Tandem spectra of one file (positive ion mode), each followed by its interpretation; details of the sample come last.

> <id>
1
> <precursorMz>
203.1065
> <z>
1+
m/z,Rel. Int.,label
67.0546,2,
91.0541,2,
95.0855,2,
105.0698,14,C8H9+ loss of C5H6O2
117.0698,12,C9H9+ loss of C4H6O2
119.0855,6,C9H11+ loss of C4H4O2
129.0698,6,C10H9+ loss of C3H6O2
130.0779,3,
131.0855,32,C10H11+ loss of C3H4O2
142.0777,9,
143.0855,7,C11H11+ loss of C2H4O2
144.0934,15,C11H12+•
145.1010,2,
147.1169,2,
157.1012,34,C12H13+ loss of CH2O2
159.1169,100,C12H15+ loss of CO2
160.1201,7,
175.1117,3,
185.0960,56,C13H13O+ loss of H2O
185.1320,9,
186.0996,4,
203.1066,15,precursor
END
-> The ion is C13H15O2+. Eluted at 4.6 min.

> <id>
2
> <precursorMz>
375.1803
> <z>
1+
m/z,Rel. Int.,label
69.0337,3,
81.0337,12,C5H5O+
85.0283,6,C4H5O2+
105.0335,3,
105.0701,2,
107.0491,9,C7H7O+
107.0854,3,
109.0284,7,C6H5O2+
109.1015,3,
143.0855,4,
157.1016,7,C12H13+
181.0498,3,
182.0532,2,
185.1322,12,C14H17+
198.1040,2,
213.1273,100,C15H17O+
214.1309,6,
231.1380,21,C15H19O2+
235.0602,10,C12H11O5+
342.1059,3,
357.1700,28,C21H25O5+ loss of H2O
375.1792,9,precursor
END
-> The ion is C21H27O6+. Eluted at 4.6 min.

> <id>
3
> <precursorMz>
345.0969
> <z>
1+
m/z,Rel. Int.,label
81.0336,4,
99.0441,5,C5H7O2+
117.0335,5,C8H5O+
127.0391,3,
131.0491,2,
145.0284,44,C9H5O2+
149.0597,2,
169.0496,24,C8H9O4+
177.0546,100,C10H9O3+
178.0579,6,
191.0699,3,
284.0673,3,
285.1113,2,
295.0952,2,
312.0625,5,
313.1064,13,
314.1115,2,
330.0735,3,
345.0968,16,precursor
END
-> Best ion formula, uncertain: C18H17O7+. Eluted at 4.8 min.
Candidates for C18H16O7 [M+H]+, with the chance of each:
  COc1cc(C=CC(=O)Oc2ccc(C(=O)O)cc2OC)ccc1O (0.24)
  COC(=O)c1ccc(OC(=O)C=Cc2ccc(O)c(OC)c2)c(O)c1 (0.12)
  not listed (0.64)

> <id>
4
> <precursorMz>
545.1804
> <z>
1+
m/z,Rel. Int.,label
119.0492,11,C8H7O+
147.0441,100,C9H7O2+
248.0830,14,C17H12O2+•
261.0900,6,C18H13O2+
277.2156,10,
278.0927,6,
289.0849,6,C19H13O3+
291.1016,6,C19H15O3+
306.0886,12,C19H14O4+•
307.0957,9,C19H15O4+
308.1040,7,
319.0966,6,C20H15O4+
321.1120,14,C20H17O4+
323.0909,7,C19H15O5+
334.0835,6,
335.0905,6,C20H15O5+
337.1060,10,C20H17O5+
338.1144,8,
349.1073,25,C21H17O5+
350.1131,6,
369.1337,16,C21H21O6+
381.1329,32,C22H21O6+
END
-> The ion is C31H29O9+. Eluted at 4.8 min.

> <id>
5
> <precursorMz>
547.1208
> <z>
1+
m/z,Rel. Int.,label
107.0489,6,C7H7O+
119.0489,6,C8H7O+
137.0592,6,C8H9O2+
147.0441,59,C9H7O2+
148.0470,2,
162.0288,7,
167.0698,7,C9H11O3+
177.0542,6,C10H9O3+
187.0365,28,C9H8NaO3+
201.0523,47,C10H10NaO3+
218.0548,21,C10H11NaO4+•
250.0439,10,C10H11NaO6+•
351.1207,3,
352.0551,100,C17H13NaO7+•
353.0616,18,
370.0649,3,
383.1501,13,
405.0559,5,
547.1206,77,precursor
END
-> C27H24NaO11+; most likely C27H24O11 as [M+Na]+. No structure assigned. Eluted at 4.6 min.

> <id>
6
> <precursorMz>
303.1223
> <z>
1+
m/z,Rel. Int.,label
137.0602,2,
145.0278,2,
165.0547,100,C9H9O3+
166.0579,6,
177.0547,4,
207.0656,12,C11H11O4+ loss of C6H8O
211.0762,4,
271.0954,7,C16H15O4+ loss of CH4O
303.1219,14,precursor
END
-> C17H19O5+; most likely C17H18O5 as [M+H]+. No structure assigned. Eluted at 4.7 min.

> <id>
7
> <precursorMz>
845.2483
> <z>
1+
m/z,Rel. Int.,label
81.0336,2,
109.0284,11,C6H5O2+
127.0389,5,C6H7O3+
145.0284,23,C9H5O2+
169.0495,15,C8H9O4+
177.0546,100,C10H9O3+
178.0580,5,
285.0756,2,
303.0863,3,
END
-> The ion is C40H45O20+. Likely class: Carboxylic acids and derivatives. Eluted at 4.8 min.

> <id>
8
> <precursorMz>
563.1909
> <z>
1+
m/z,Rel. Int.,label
107.0493,11,C7H7O+
119.0493,12,C8H7O+
137.0595,6,C8H9O2+
147.0441,97,C9H7O2+
167.0704,32,C9H11O3+
177.0546,11,C10H9O3+
191.0693,6,C11H11O3+
207.0652,10,C11H11O4+
245.0808,46,C14H13O4+
271.0963,14,C16H15O4+
293.0805,7,C18H13O4+
306.0871,6,
307.0972,11,C19H15O4+
310.0850,7,
325.1062,23,C19H17O5+
339.1214,14,C20H19O5+
349.1064,13,C21H17O5+
357.1351,31,
366.1108,15,C21H18O6+•
367.1169,7,
381.1334,100,C22H21O6+
399.1440,95,C22H23O7+
END
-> The ion is C31H31O10+. Eluted at 4.8 min.
Candidates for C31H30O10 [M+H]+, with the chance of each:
  COC(=O)C=Cc1cc(OC)c2c(c1)C(COC(=O)C=Cc1ccc(O)cc1)C(c1cc(OC)c(O)c(OC)c1)O2 (in silico) (0.08)
  COc1cc(C=C(C=O)C(=Cc2cc(OC)c(O)c(OC)c2)COC(=O)C=Cc2ccc(O)cc2)cc(OC)c1O (in silico) (0.06)
  not listed (0.86)

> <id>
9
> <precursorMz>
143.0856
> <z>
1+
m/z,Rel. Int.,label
56.9652,2,
60.9581,3,
70.0126,2,
79.0181,9,
84.9597,11,
88.0232,4,
97.0077,4,
102.9702,2,
103.0542,9,C8H7+ loss of C3H4
115.0542,7,C9H7+ loss of C2H4
120.0236,13,
128.0620,63,C10H8+•
129.0708,7,C10H9+ loss of CH2
141.0698,6,
143.0856,100,precursor
END
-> The ion is C11H11+. May be an in-source fragment. Eluted at 4.6 min.

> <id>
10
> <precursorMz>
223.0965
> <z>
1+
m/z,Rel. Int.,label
71.0494,8,C4H7O+
81.0700,1,C6H9+
95.0489,1,
95.0855,1,C7H11+
107.0492,2,C7H7O+
135.0440,22,C8H7O2+ loss of C4H8O2
153.0546,15,C8H9O3+ loss of C4H6O
163.0392,1,
223.0965,100,precursor
END
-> The ion is C12H15O4+. Eluted at 4.9 min.

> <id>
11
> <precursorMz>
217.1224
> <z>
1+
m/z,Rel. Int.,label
81.0699,6,C6H9+
91.0543,2,C7H7+
95.0856,11,C7H11+
105.0697,2,C8H9+
107.0490,5,C7H7O+
119.0856,2,C9H11+ loss of C5H6O2
121.0285,18,C7H5O2+ loss of C7H12
123.0804,19,C8H11O+ loss of C6H6O
133.0648,5,C9H9O+ loss of C5H8O
143.0847,2,C11H11+ loss of C3H6O2
147.0437,2,C9H7O2+ loss of C5H10
156.0566,6,C11H8O+•
157.1016,2,C12H13+ loss of C2H4O2
159.0807,2,C11H11O+ loss of C3H6O
171.1172,2,C13H15+ loss of CH2O2
173.0961,7,C12H13O+ loss of C2H4O
175.1118,4,C12H15O+ loss of C2H2O
184.0885,2,
199.1113,7,C14H15O+ loss of H2O
199.1477,2,
202.0621,4,
217.1225,100,precursor
END
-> The ion is C14H17O2+. Eluted at 4.6 min.
Candidates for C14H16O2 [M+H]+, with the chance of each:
  spiro[3H-chromene-2,1'-cyclohexane]-4-one, O=C1CC2(CCCCC2)Oc2ccccc21 (0.16)
  not listed (0.84)

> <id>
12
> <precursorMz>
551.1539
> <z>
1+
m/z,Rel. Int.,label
137.0597,100,C8H9O2+
138.0627,3,
145.0284,2,
147.0439,22,C9H7O2+
148.0474,7,
177.0550,9,C10H9O3+
184.0737,9,
213.1271,7,C15H17O+
219.0644,11,C12H11O4+
220.0683,6,
340.0580,2,
355.0813,48,C19H15O7+
355.1240,2,
356.0852,3,
367.0818,13,C20H15O7+
491.1340,31,C27H23O9+ loss of C2H4O2
492.1362,5,
END
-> C29H27O11+; most likely C29H26O11 as [M+H]+. No structure assigned. Eluted at 4.7 min.

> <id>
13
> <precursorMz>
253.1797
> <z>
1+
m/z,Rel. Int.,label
55.0547,3,C4H7+
69.0702,10,C5H9+
81.0701,4,C6H9+
83.0856,4,C6H11+
93.0699,4,C7H9+
95.0855,7,C7H11+
107.0855,3,C8H11+
109.1011,4,C8H13+
115.0386,2,C5H7O3+
119.0855,4,C9H11+
123.1168,6,C9H15+
133.1012,2,C10H13+
139.0751,3,C8H11O2+
153.0910,22,C9H13O2+
165.0913,5,C10H13O2+ loss of C5H12O
171.1016,8,C9H15O3+ loss of C6H10
175.1480,6,C13H19+ loss of C2H6O3
179.1071,4,C11H15O2+ loss of C4H10O
189.1640,2,
217.1583,3,
235.1691,6,C15H23O2+ loss of H2O
253.1795,100,precursor
END
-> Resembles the [M+H]+ spectrum of b-Caryophyllene oxide (C=C1CCC2OC2(C)CCC2C1CC2(C)C, m/z 221.1900); the precursor differs by +O2. So [M+H]+ of C15H24O3. The link is tentative. Eluted at 4.6 min.

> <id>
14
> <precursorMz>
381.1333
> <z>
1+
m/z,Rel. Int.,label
177.0546,3,C10H9O3+
260.0834,7,C18H12O2+•
261.0901,5,C18H13O2+
278.0928,3,C18H14O3+•
288.0785,3,C19H12O3+•
289.0857,3,C19H13O3+ loss of C3H8O3
291.0656,3,C18H11O4+ loss of C4H10O2
305.0801,4,C19H13O4+ loss of C3H8O2
306.0878,14,C19H14O4+•
307.0943,3,
320.1033,3,C20H16O4+•
321.1114,16,C20H17O4+ loss of C2H4O2
323.0911,5,C19H15O5+ loss of C3H6O
334.0831,6,C20H14O5+•
335.0917,10,C20H15O5+ loss of C2H6O
338.1135,3,
349.1070,17,C21H17O5+ loss of CH4O
350.1158,8,C21H18O5+•
351.0863,17,C20H15O6+ loss of C2H6
366.1102,25,C21H18O6+•
367.1141,3,
381.1336,100,precursor
END
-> The ion is C22H21O6+. Eluted at 4.8 min.

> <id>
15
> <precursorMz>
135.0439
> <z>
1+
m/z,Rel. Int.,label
53.0391,5,C4H5+ loss of C4H2O2
55.0547,5,
67.0546,14,
69.0702,3,
79.0543,45,C6H7+ loss of C2O2
81.0699,5,
89.0388,10,C7H5+ loss of CH2O2
91.0542,26,C7H7+ loss of CO2
92.0570,2,
93.0699,63,
95.0493,4,
105.0701,5,
106.0733,6,
107.0490,100,C7H7O+ loss of CO
107.0854,73,
109.0765,3,
115.0543,3,
117.0333,5,C8H5O+ loss of H2O
117.0698,3,
119.0157,2,
119.0853,3,
135.0441,69,precursor
END
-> The ion is C8H7O2+. Eluted at 4.7 min.

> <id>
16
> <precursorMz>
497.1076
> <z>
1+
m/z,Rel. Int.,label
72.0811,3,
177.0544,3,
314.0774,6,
315.0489,14,C16H11O7+
315.0852,6,C17H15O6+
316.0565,3,
331.0808,100,C17H15O7+
332.0839,6,
335.2175,3,
497.1068,23,precursor
END
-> Precursor ion composition C25H21O11+; no structure assigned. Eluted at 4.5 min.

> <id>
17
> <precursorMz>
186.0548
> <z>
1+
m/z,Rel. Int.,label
89.0387,6,C7H5+ loss of C4H3NO2
117.0335,34,C8H5O+ loss of C3H3NO
129.0697,3,
130.0651,2,
135.0442,2,
143.0855,2,
144.0800,3,
145.0284,100,C9H5O2+ loss of C2H3N
146.0318,5,
157.1012,2,
158.0601,16,C10H8NO+ loss of CO
186.0548,24,precursor
END
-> The ion is C11H8NO2+. Eluted at 4.5 min.

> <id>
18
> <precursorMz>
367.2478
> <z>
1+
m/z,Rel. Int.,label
55.0547,22,C4H7+
67.0546,33,C5H7+
71.0858,24,
81.0701,40,C6H9+
93.0698,29,C7H9+
95.0491,26,C6H7O+
95.0855,38,C7H11+
97.1012,23,C7H13+
107.0491,19,
107.0855,26,C8H11+
109.1009,20,C8H13+
119.0854,20,C9H11+
125.0964,25,C8H13O+
133.1009,21,C10H13+
145.1011,20,C11H13+
163.1116,36,C11H15O+
165.1276,30,C11H17O+
177.1272,23,C12H17O+
275.2003,100,C18H27O2+ loss of C3H8O3
293.2101,72,C18H29O3+ loss of C3H6O2
335.0905,30,
367.2484,69,precursor
END
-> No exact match. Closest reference: FA 18:2;O3 ([M+H-H2O]+ 311.2217), shifted by +56.0262 (+C3H4O). That gives C21H35O5+. Treat the relationship as a lead only. Eluted at 4.5 min.

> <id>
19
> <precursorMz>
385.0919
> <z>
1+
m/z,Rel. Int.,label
67.0545,1,C5H7+
107.0490,1,C7H7O+
167.0700,2,C9H11O3+
201.0548,1,C12H9O3+
231.0645,1,C13H11O4+
256.0723,1,C15H12O4+•
284.0675,2,C16H12O5+•
287.0541,2,C15H11O6+ loss of C5H6O2
293.2114,1,
299.0545,8,C16H11O6+ loss of C4H6O2
311.0533,1,
313.0706,2,C17H13O6+ loss of C3H4O2
315.0482,3,
315.0858,7,C17H15O6+ loss of C3H2O2
316.0566,1,C16H12O7+•
327.0500,1,C17H11O7+ loss of C3H6O
329.0652,2,C17H13O7+ loss of C3H4O
331.0809,10,C17H15O7+ loss of C3H2O
341.0651,11,C18H13O7+ loss of C2H4O
349.1988,1,
357.0976,1,C19H17O7+ loss of CO
385.0916,100,precursor
END
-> Best ion formula, uncertain: C20H17O8+. Eluted at 5.0 min.
Candidates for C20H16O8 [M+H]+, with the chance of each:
  COc1cc(O)c2c(=O)c3c(OC)cc4c(c3oc2c1OC)C1C=COC1O4 (0.11)
  not listed (0.89)

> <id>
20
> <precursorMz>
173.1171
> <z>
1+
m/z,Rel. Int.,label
55.0547,6,C4H7+
57.0339,2,
59.0496,6,C3H7O+
67.0546,88,C5H7+
71.0495,3,
81.0700,11,C6H9+ loss of C3H8O3
83.0856,9,C6H11+ loss of C3H6O3
85.0648,4,
91.0542,4,C7H7+ loss of C2H10O3
93.0701,3,
95.0855,6,C7H11+ loss of C2H6O3
109.1012,100,C8H13+ loss of CH2O2 + H2O
110.1046,5,
111.0805,3,
119.0855,6,C9H11+ loss of 3 H2O
131.0856,2,
137.0961,3,
155.1064,3,
173.1174,7,precursor
END
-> The ion is C9H17O3+. Eluted at 4.5 min.

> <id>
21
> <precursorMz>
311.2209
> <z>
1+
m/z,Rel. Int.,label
55.0548,27,C4H7+
67.0546,33,C5H7+
71.0858,33,C5H11+
81.0336,19,C5H5O+
81.0702,36,C6H9+
83.0856,36,C6H11+
93.0699,23,C7H9+
95.0491,28,C6H7O+
95.0855,20,C7H11+
97.1012,30,C7H13+
99.0804,33,C6H11O+
107.0856,25,C8H11+
109.1013,23,C8H13+
125.0961,32,C8H13O+
137.0598,33,
139.1120,28,C9H15O+
163.1118,51,C11H15O+
195.1381,26,C12H19O2+
275.1997,27,C18H27O2+ loss of 2 H2O
279.1008,20,
293.2108,100,C18H29O3+ loss of H2O
311.2203,19,precursor
END
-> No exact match. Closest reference: FA 18:3;O ([M+H]+ 295.2268), shifted by +15.9949 (+O). So [M+H]+ of C18H30O4. The scaffold is a hypothesis. Eluted at 4.7 min.

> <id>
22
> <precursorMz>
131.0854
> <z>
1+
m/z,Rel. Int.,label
72.9374,2,
87.0042,2,
89.0385,1,
90.9478,1,
91.0542,30,C7H7+ loss of C3H4
92.0574,1,
103.0542,21,C8H7+ loss of C2H4
104.0574,1,
113.9638,1,
115.0541,2,C9H7+ loss of CH4
116.0621,5,C9H8+•
129.0699,7,
131.0855,100,precursor
END
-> The ion is C10H11+. Eluted at 4.6 min.

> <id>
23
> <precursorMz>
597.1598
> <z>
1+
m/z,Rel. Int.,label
133.0283,5,C8H5O2+
137.0596,51,C8H9O2+
149.0234,3,
153.0181,13,C7H5O4+
153.0545,5,C8H9O3+
163.0387,3,
177.0182,5,C9H5O4+
181.0495,3,
191.0337,5,C10H7O4+
241.0493,7,C14H9O4+
286.0471,3,
301.0698,3,
313.0696,5,C17H13O6+
315.0855,50,C17H15O6+
316.0888,5,
328.0580,3,
329.0650,16,C17H13O7+
341.0655,9,C18H13O7+
462.0940,100,C25H18O9+•
463.0974,17,
473.0871,6,
505.1122,6,C27H21O10+ loss of C3H8O3
END
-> Best ion formula, uncertain: C30H29O13+. Eluted at 4.5 min.

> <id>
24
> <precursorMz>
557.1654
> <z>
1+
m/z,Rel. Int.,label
109.0285,4,
117.0335,2,
145.0284,27,C9H5O2+
169.0495,15,C8H9O4+
177.0546,100,C10H9O3+
178.0580,5,
END
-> The ion is C28H29O12+. Eluted at 4.8 min.

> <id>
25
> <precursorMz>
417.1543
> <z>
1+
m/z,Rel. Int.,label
105.0700,20,C8H9+
107.0492,17,C7H7O+
119.0857,15,C9H11+
121.0647,29,C8H9O+
135.0806,36,C9H11O+
147.0441,31,C9H7O2+
149.0598,50,C9H9O2+
165.0910,100,C10H13O2+
166.0983,17,C10H14O2+•
167.0703,88,C9H11O3+
177.0547,43,C10H9O3+
179.0702,47,C10H11O3+
181.0496,71,C9H9O4+
181.0860,29,C10H13O3+
189.0908,16,C12H13O2+
207.0656,29,C11H11O4+
207.1018,79,C12H15O3+
209.0813,35,C11H13O4+
220.0728,17,C12H12O4+•
233.0808,28,C13H13O4+
385.1283,44,C21H21O7+ loss of CH4O
417.1546,38,precursor
END
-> Best ion formula, uncertain: C22H25O8+. Eluted at 4.7 min.

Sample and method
Source given for the study: C57BL/6N
Acquired on: Q Exactive
Study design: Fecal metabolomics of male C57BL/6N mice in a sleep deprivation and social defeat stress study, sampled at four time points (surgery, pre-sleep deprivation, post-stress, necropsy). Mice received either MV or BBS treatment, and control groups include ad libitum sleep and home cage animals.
Sample metadata: extract: methanol-water (1:1); time: pre sleep deprivation; latitude and longitude as deposited: 42.06 N, 87.67 W; method: C18 reverse phase, positive mode, Q Exactive; material: rodent bedding
Title: ONR Primary - Stool
Keywords: sleep, GNPS, ONR, Stool, Metabolomics
